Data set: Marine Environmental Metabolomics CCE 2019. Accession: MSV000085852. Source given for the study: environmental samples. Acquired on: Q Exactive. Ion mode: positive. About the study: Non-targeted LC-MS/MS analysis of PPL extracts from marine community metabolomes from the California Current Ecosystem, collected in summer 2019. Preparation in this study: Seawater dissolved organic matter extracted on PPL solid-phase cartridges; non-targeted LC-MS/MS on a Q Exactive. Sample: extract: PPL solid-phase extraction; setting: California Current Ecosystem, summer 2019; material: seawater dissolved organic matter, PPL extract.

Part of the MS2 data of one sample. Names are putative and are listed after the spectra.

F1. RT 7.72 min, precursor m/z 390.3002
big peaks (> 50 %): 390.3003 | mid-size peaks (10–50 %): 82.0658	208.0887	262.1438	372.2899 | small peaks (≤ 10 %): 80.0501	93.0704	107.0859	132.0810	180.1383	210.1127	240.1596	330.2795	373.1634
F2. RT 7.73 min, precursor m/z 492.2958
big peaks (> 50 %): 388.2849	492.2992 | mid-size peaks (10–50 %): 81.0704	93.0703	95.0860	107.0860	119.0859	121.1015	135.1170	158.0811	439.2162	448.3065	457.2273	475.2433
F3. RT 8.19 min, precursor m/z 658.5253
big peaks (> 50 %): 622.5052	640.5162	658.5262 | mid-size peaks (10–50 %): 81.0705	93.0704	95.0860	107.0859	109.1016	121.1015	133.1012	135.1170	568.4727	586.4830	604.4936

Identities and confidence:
F1 (390.3002): Composition C24H40NO3+; not identified further. (p = 0.98).
Annotated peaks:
80.0501 = C5H6N+
82.0658 = C5H8N+
93.0704 = C7H9+
107.0859 = C8H11+
132.0810 = C9H10N+
180.1383 = C11H18NO+
210.1127 = C11H16NO3+
240.1596 = C13H22NO3+
262.1438 = C15H20NO3+
330.2795 = C22H36NO+ (C2H4O2 lost)
372.2899 = C24H38NO2+ (H2O lost)
390.3003 = C24H40NO3+ precursor
F2 (492.2958): Composition C27H42NO7+; not identified further.
Annotated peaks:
81.0704 = C6H9+
93.0703 = C7H9+
95.0860 = C7H11+
107.0860 = C8H11+
119.0859 = C9H11+
135.1170 = C10H15+
158.0811 = C7H12NO3+
388.2849 = C24H38NO3+
448.3065 = C26H42NO5+ (CO2 lost)
492.2992 = C27H42NO7+ precursor
F3 (658.5253): Composition C37H72NO8+; not identified further.
Annotated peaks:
81.0705 = C6H9+
93.0704 = C7H9+
95.0860 = C7H11+
107.0859 = C8H11+
109.1016 = C8H13+
135.1170 = C10H15+
568.4727 = C37H62NO3+ (H10O5 lost)
586.4830 = C37H64NO4+ (H8O4 lost)
622.5052 = C37H68NO6+ (2 H2O lost)
640.5162 = C37H70NO7+ (H2O lost)
658.5262 = C37H72NO8+ precursor
